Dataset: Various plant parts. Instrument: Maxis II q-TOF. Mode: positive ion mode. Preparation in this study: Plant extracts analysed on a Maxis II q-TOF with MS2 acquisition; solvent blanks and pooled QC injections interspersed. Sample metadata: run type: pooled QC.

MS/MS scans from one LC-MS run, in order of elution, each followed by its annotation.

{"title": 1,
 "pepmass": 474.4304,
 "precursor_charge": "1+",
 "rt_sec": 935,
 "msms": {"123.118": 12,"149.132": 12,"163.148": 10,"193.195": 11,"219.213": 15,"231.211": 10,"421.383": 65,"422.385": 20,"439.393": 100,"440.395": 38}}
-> Likely formula C31H52O2 ([M+NH4]+, ion C31H56NO2+). (p = 0.99).
Annotated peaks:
- 439.393 C31H51O+ (loss of H2O + NH3)
- 421.383 C31H49+ (loss of 2 H2O + NH3)
- 231.211 C17H27+
- 219.213 C16H27+
- 193.195 C14H25+
- 163.148 C12H19+
- 149.132 C11H17+
- 123.118 C9H15+

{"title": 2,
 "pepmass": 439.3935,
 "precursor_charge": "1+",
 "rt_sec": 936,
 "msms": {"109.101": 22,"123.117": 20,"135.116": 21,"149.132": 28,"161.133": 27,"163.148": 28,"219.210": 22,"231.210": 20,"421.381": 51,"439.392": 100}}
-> The ion is C31H51O+. (p = 1.00).
Annotated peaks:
- 439.392 C31H51O+ precursor
- 421.381 C31H49+ (loss of H2O)
- 231.210 C17H27+
- 219.210 C16H27+
- 163.148 C12H19+
- 161.133 C12H17+
- 149.132 C11H17+
- 135.116 C10H15+
- 123.117 C9H15+
- 109.101 C8H13+

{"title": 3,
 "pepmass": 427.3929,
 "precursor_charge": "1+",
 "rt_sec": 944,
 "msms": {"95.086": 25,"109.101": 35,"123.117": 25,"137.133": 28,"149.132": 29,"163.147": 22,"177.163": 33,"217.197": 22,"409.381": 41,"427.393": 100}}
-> The ion is C30H51O+. Class: Prenol lipids. (p = 1.00).
Annotated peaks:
- 427.393 C30H51O+ precursor
- 409.381 C30H49+ (loss of H2O)
- 217.197 C16H25+
- 177.163 C13H21+
- 163.147 C12H19+
- 149.132 C11H17+
- 137.133 C10H17+
- 123.117 C9H15+
- 109.101 C8H13+
- 95.086 C7H11+

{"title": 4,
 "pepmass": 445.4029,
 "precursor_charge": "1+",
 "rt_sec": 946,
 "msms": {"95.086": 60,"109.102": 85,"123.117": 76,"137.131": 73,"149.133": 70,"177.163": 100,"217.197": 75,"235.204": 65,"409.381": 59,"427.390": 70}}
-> The ion is C30H53O2+. Class: Prenol lipids. (p = 1.00).
Annotated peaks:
- 427.390 C30H51O+ (loss of H2O)
- 409.381 C30H49+ (loss of 2 H2O)
- 235.204 C16H27O+
- 177.163 C13H21+
- 149.133 C11H17+
- 137.131 C10H17+
- 123.117 C9H15+
- 109.102 C8H13+
- 95.086 C7H11+

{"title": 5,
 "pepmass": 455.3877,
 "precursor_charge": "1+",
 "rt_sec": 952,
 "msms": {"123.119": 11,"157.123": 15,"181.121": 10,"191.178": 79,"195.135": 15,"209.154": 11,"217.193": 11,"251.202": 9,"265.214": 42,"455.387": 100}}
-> The ion is C31H51O2+. (p = 0.99).
Annotated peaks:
- 455.387 C31H51O2+ precursor
- 265.214 C17H29O2+
- 251.202 C16H27O2+
- 217.193 C16H25+
- 209.154 C13H21O2+
- 195.135 C12H19O2+
- 191.178 C14H23+
- 181.121 C11H17O2+
- 157.123 C9H17O2+

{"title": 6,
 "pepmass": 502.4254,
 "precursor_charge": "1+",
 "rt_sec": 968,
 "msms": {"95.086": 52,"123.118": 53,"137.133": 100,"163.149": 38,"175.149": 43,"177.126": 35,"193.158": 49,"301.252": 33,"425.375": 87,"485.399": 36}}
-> Likely formula C32H52O3 ([M+NH4]+, ion C32H56NO3+). (p = 0.98).
Annotated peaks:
- 485.399 C32H53O3+ (loss of NH3)
- 425.375 C30H49O+ (loss of C2H7NO2)
- 301.252 C21H33O+
- 193.158 C13H21O+
- 177.126 C12H17O+
- 175.149 C13H19+
- 163.149 C12H19+
- 137.133 C10H17+
- 123.118 C9H15+
- 95.086 C7H11+

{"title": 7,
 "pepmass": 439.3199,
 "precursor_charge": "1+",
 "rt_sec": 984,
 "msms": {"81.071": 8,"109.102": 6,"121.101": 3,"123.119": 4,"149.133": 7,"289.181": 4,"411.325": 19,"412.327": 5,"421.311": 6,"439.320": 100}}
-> The ion is C29H43O3+. (p = 1.00).
Chance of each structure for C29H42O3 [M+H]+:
- 17% CC(C)=CCCC(C)=CCCC(C)=CCCC1(C)CCc2c(C=O)c(O)c(C)c(C)c2O1
- 3% CC(C)=CCCC(C)=CCCC(C)=CCCC1(C)CCc2c(C)c(OC=O)cc(C)c2O1
- 3% CC(C)=CCCC(C)=CCCC(C)=CCCC1(C)CCc2c(C)c(O)c(C=O)c(C)c2O1
- 77% not listed
Annotated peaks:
- 439.320 C29H43O3+ precursor
- 421.311 C29H41O2+ (loss of H2O)
- 411.325 C28H43O2+ (loss of CO)
- 289.181 C18H25O3+
- 149.133 C11H17+
- 121.101 C9H13+
- 109.102 C8H13+
- 81.071 C6H9+

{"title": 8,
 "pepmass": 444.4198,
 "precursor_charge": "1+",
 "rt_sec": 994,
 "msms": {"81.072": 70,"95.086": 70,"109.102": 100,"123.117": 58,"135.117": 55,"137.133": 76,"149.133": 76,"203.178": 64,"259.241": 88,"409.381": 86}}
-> Likely formula C30H50O ([M+NH4]+, ion C30H54NO+). (p = 0.95).
Chance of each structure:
- 18% 2,3-Oxidosqualene, CC(C)=CCCC(C)=CCCC(C)=CCCC=C(C)CCC=C(C)CCC1OC1(C)C as [M+NH4]+
- 4% C=CC(C)(O)CCC=C(C)CCC=C(C)CCC=C(C)CCC=C(C)CCC=C(C)C as [M+NH4]+
- 3% 12-hydroxysqualene, CC(C)=CCCC(C)=CCCC(C)=CCC(O)C=C(C)CCC=C(C)CCC=C(C)C as [M+NH4]+
- 3% CC(C)=CCCC(C)(O)C1CCC2(C)C1CCC1C3(C)CCC(N)C(C)(C)C3CCC12C as [M+H]+
- 72% not listed
Annotated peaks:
- 409.381 C30H49+ (loss of H2O + NH3)
- 259.241 C19H31+
- 203.178 C15H23+
- 149.133 C11H17+
- 137.133 C10H17+
- 135.117 C10H15+
- 123.117 C9H15+
- 109.102 C8H13+
- 95.086 C7H11+
- 81.072 C6H9+

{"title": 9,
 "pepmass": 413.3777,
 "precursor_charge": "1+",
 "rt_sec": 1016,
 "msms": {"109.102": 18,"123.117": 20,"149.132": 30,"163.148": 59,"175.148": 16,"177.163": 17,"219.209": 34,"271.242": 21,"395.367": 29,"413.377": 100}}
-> Likely formula C29H48O ([M+H]+, ion C29H49O+). (p = 0.74).
Annotated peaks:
- 413.377 C29H49O+ precursor
- 395.367 C29H47+ (loss of H2O)
- 271.242 C20H31+
- 219.209 C16H27+
- 177.163 C13H21+
- 175.148 C13H19+
- 163.148 C12H19+
- 149.132 C11H17+
- 123.117 C9H15+
- 109.102 C8H13+

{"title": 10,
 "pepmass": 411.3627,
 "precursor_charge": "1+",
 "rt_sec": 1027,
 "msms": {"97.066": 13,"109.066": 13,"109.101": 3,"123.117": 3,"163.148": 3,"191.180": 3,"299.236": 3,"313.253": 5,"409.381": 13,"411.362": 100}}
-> Likely formula C29H46O ([M+H]+, ion C29H47O+). Class: Steroids and steroid derivatives. (p = 0.99).
Annotated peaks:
- 411.362 C29H47O+ precursor
- 313.253 C22H33O+ (loss of C7H14)
- 299.236 C21H31O+
- 191.180 C14H23+
- 163.148 C12H19+
- 123.117 C9H15+
- 109.101 C8H13+
- 109.066 C7H9O+
- 97.066 C6H9O+

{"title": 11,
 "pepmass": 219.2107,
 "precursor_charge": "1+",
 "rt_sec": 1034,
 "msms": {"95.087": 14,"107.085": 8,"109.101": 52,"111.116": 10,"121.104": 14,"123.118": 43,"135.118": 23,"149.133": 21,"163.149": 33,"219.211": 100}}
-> The ion is C16H27+. (p = 1.00).
Annotated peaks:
- 219.211 C16H27+ precursor
- 163.149 C12H19+ (loss of C4H8)
- 149.133 C11H17+ (loss of C5H10)
- 135.118 C10H15+ (loss of C6H12)
- 123.118 C9H15+ (loss of C7H12)
- 111.116 C8H15+
- 109.101 C8H13+
- 107.085 C8H11+
- 95.087 C7H11+

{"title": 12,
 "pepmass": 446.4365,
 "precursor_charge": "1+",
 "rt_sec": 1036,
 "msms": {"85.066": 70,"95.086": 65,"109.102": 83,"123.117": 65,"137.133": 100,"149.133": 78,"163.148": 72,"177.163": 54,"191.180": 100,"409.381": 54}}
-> Likely formula C30H52O ([M+NH4]+, ion C30H56NO+). (p = 0.82).
Annotated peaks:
- 191.180 C14H23+
- 177.163 C13H21+
- 163.148 C12H19+
- 149.133 C11H17+
- 137.133 C10H17+
- 123.117 C9H15+
- 109.102 C8H13+
- 95.086 C7H11+
- 85.066 C5H9O+

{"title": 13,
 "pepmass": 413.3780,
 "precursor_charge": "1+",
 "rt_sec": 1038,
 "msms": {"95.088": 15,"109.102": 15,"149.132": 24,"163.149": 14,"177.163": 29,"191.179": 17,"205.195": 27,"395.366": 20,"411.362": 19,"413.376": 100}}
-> Likely formula C29H48O ([M+H]+, ion C29H49O+). (p = 0.88).
Annotated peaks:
- 413.376 C29H49O+ precursor
- 395.366 C29H47+ (loss of H2O)
- 205.195 C15H25+
- 191.179 C14H23+
- 177.163 C13H21+
- 163.149 C12H19+
- 149.132 C11H17+
- 109.102 C8H13+

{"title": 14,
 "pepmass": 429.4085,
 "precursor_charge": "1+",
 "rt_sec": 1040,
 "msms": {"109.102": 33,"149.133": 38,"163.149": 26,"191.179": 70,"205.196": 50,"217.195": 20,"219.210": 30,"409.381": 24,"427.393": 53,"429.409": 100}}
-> Ion formula probably C30H53O+. Another ion of the same compound would help confirm this. (p = 0.55).
Annotated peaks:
- 429.409 C30H53O+ precursor
- 219.210 C16H27+
- 217.195 C16H25+
- 205.196 C15H25+
- 191.179 C14H23+
- 163.149 C12H19+
- 149.133 C11H17+
- 109.102 C8H13+

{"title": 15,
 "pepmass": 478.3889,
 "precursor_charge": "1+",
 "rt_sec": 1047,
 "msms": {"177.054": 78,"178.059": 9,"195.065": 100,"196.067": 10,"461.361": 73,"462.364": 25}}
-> Likely formula C29H48O4 ([M+NH4]+, ion C29H52NO4+). Class: Cinnamic acids and derivatives. (p = 0.99).
Chance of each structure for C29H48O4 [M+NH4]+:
- 43% nonadecyl (E)-3-(4-hydroxy-3-methoxyphenyl)prop-2-enoate, CCCCCCCCCCCCCCCCCCCOC(=O)C=Cc1ccc(O)c(OC)c1
- 57% not listed
Annotated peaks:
- 461.361 C29H49O4+ (loss of NH3)
- 195.065 C10H11O4+
- 177.054 C10H9O3+

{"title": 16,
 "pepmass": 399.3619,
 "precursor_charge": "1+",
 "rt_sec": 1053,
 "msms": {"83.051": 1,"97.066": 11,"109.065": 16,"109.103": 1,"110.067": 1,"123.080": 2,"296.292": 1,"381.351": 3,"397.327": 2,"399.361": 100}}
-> Likely formula C28H46O ([M+H]+, ion C28H47O+). (p = 0.95).
Chance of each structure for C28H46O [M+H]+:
- 43% campest-4-en-3-one, CC(C)C(C)CCC(C)C1CCC2C3CCC4=CC(=O)CCC4(C)C3CCC12C
- 10% CCC(C)CCCC(C)C1CCC2C3CCC4=CC(=O)CCC4(C)C3CCC12C
- 4% CCC(CCCC1CCC2C3CCC4=CC(=O)CCC4(C)C3CCC12C)C(C)C
- 4% CC(C)CCCC(C)C1CCC2C3C(C)CC4=CC(=O)CCC4(C)C3CCC12C
- 4% CC(C)CCCC(C)C1CCC2C3CC(C)C4=CC(=O)CCC4(C)C3CCC12C
- 35% not listed
Annotated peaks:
- 399.361 C28H47O+ precursor
- 381.351 C28H45+ (loss of H2O)
- 123.080 C8H11O+
- 109.103 C8H13+
- 109.065 C7H9O+
- 97.066 C6H9O+
- 83.051 C5H7O+

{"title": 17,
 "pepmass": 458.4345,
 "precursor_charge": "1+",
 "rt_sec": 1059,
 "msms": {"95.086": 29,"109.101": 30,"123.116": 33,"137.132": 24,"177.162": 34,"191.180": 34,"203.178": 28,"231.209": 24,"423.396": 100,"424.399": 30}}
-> The ion is C31H56NO+. (p = 0.98).
Annotated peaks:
- 423.396 C31H51+ (loss of H2O + NH3)
- 231.209 C17H27+
- 203.178 C15H23+
- 191.180 C14H23+
- 177.162 C13H21+
- 137.132 C10H17+
- 123.116 C9H15+
- 109.101 C8H13+
- 95.086 C7H11+

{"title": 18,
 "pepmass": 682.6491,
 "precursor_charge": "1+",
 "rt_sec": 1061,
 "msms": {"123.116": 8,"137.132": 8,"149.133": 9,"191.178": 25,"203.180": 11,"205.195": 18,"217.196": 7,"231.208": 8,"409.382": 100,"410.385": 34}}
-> Likely formula C46H80O2 ([M+NH4]+, ion C46H84NO2+). (p = 0.94).
Annotated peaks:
- 409.382 C30H49+
- 231.208 C17H27+
- 217.196 C16H25+
- 205.195 C15H25+
- 203.180 C15H23+
- 191.178 C14H23+
- 149.133 C11H17+
- 137.132 C10H17+
- 123.116 C9H15+

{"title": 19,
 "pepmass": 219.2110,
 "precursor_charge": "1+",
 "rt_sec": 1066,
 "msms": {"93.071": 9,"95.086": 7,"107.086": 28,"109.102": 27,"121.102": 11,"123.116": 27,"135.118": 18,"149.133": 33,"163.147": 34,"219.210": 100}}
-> The ion is C16H27+. (p = 0.92).
Annotated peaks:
- 219.210 C16H27+ precursor
- 163.147 C12H19+ (loss of C4H8)
- 149.133 C11H17+ (loss of C5H10)
- 135.118 C10H15+ (loss of C6H12)
- 123.116 C9H15+ (loss of C7H12)
- 121.102 C9H13+ (loss of C7H14)
- 109.102 C8H13+
- 107.086 C8H11+
- 95.086 C7H11+
- 93.071 C7H9+

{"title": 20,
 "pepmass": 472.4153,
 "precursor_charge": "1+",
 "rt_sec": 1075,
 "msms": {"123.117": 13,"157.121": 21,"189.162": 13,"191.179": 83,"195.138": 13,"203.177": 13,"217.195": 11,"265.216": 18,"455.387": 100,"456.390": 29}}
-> Ion formula probably C31H54NO2+. (p = 0.52).
Annotated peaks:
- 455.387 C31H51O2+ (loss of NH3)
- 265.216 C17H29O2+
- 217.195 C16H25+
- 203.177 C15H23+
- 195.138 C12H19O2+
- 191.179 C14H23+
- 189.162 C14H21+
- 157.121 C9H17O2+
- 123.117 C9H15+

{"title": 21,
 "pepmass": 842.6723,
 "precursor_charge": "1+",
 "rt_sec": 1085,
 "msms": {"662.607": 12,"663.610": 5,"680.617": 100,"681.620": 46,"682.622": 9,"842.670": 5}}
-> The ion is C48H92NO10+. (p = 0.96).
Annotated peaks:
- 842.670 C48H92NO10+ precursor
- 680.617 C42H82NO5+
- 662.607 C42H80NO4+

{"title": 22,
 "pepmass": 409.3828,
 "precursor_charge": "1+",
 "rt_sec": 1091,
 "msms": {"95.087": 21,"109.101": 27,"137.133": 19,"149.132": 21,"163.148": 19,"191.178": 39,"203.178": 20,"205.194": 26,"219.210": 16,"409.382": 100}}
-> The ion is C30H49+. (p = 1.00).
Annotated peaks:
- 409.382 C30H49+ precursor
- 219.210 C16H27+
- 205.194 C15H25+
- 203.178 C15H23+
- 191.178 C14H23+
- 163.148 C12H19+
- 149.132 C11H17+
- 137.133 C10H17+
- 109.101 C8H13+
- 95.087 C7H11+

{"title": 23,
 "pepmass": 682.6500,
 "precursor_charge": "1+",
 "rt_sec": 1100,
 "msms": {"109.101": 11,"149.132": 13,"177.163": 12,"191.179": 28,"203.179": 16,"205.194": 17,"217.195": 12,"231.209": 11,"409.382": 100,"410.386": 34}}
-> Likely formula C46H80O2 ([M+NH4]+, ion C46H84NO2+). (p = 0.94).
Annotated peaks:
- 409.382 C30H49+
- 231.209 C17H27+
- 217.195 C16H25+
- 205.194 C15H25+
- 203.179 C15H23+
- 191.179 C14H23+
- 177.163 C13H21+
- 149.132 C11H17+
- 109.101 C8H13+

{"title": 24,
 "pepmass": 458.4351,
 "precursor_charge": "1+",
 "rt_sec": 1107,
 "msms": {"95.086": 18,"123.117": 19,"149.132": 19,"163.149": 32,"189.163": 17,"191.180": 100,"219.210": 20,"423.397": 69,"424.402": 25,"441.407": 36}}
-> The ion is C31H56NO+. (p = 0.98).
Annotated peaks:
- 441.407 C31H53O+ (loss of NH3)
- 423.397 C31H51+ (loss of H2O + NH3)
- 219.210 C16H27+
- 191.180 C14H23+
- 189.163 C14H21+
- 163.149 C12H19+
- 149.132 C11H17+
- 123.117 C9H15+
- 95.086 C7H11+

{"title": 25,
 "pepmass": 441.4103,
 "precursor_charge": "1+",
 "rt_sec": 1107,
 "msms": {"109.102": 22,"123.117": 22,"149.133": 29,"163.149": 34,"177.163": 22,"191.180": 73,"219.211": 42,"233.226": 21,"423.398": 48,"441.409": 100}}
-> Ion formula probably C31H53O+. (p = 0.61).
Annotated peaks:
- 441.409 C31H53O+ precursor
- 423.398 C31H51+ (loss of H2O)
- 233.226 C17H29+
- 219.211 C16H27+
- 191.180 C14H23+
- 177.163 C13H21+
- 163.149 C12H19+
- 149.133 C11H17+
- 123.117 C9H15+
- 109.102 C8H13+

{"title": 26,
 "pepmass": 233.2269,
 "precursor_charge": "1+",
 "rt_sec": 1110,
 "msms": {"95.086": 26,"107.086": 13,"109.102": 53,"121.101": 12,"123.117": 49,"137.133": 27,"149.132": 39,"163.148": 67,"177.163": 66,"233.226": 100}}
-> The ion is C17H29+. (p = 1.00).
Annotated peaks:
- 233.226 C17H29+ precursor
- 177.163 C13H21+ (loss of C4H8)
- 163.148 C12H19+ (loss of C5H10)
- 149.132 C11H17+ (loss of C6H12)
- 137.133 C10H17+ (loss of C7H12)
- 123.117 C9H15+
- 121.101 C9H13+
- 109.102 C8H13+
- 107.086 C8H11+
- 95.086 C7H11+

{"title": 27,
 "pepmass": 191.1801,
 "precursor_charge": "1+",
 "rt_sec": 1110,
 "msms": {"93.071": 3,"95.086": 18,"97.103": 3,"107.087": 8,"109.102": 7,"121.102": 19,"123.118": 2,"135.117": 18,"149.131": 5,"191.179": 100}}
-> The ion is C14H23+. (p = 1.00).
Annotated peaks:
- 191.179 C14H23+ precursor
- 149.131 C11H17+ (loss of C3H6)
- 135.117 C10H15+ (loss of C4H8)
- 123.118 C9H15+ (loss of C5H8)
- 121.102 C9H13+ (loss of C5H10)
- 109.102 C8H13+ (loss of C6H10)
- 107.087 C8H11+ (loss of C6H12)
- 97.103 C7H13+ (loss of C7H10)
- 95.086 C7H11+ (loss of C7H12)
- 93.071 C7H9+ (loss of C7H14)

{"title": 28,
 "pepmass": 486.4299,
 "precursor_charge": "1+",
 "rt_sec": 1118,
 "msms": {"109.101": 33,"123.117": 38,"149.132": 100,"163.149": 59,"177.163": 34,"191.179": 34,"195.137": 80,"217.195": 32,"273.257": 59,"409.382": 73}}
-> The ion is C32H56NO2+. (p = 0.99).
Annotated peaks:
- 409.382 C30H49+ (loss of C2H7NO2)
- 273.257 C20H33+
- 217.195 C16H25+
- 195.137 C12H19O2+
- 191.179 C14H23+
- 177.163 C13H21+
- 163.149 C12H19+
- 149.132 C11H17+
- 123.117 C9H15+
- 109.101 C8H13+

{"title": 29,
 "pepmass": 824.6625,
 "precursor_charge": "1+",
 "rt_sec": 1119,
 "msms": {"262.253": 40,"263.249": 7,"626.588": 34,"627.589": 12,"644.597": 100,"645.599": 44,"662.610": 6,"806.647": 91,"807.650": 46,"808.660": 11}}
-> Likely formula C48H89NO9 ([M+H]+, ion C48H90NO9+). Class: Sphingolipids. (p = 0.99).
Annotated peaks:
- 806.647 C48H88NO8+ (loss of H2O)
- 662.610 C42H80NO4+
- 644.597 C42H78NO3+
- 626.588 C42H76NO2+
- 262.253 C18H32N+

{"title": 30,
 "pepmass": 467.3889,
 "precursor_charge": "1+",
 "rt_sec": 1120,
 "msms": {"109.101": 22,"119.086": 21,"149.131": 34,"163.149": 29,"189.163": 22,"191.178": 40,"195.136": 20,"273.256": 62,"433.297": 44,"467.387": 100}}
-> The ion is C32H51O2+. Class: Prenol lipids. (p = 0.99).
Annotated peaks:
- 467.387 C32H51O2+ precursor
- 273.256 C20H33+
- 195.136 C12H19O2+
- 191.178 C14H23+
- 189.163 C14H21+
- 163.149 C12H19+
- 149.131 C11H17+
- 119.086 C9H11+
- 109.101 C8H13+
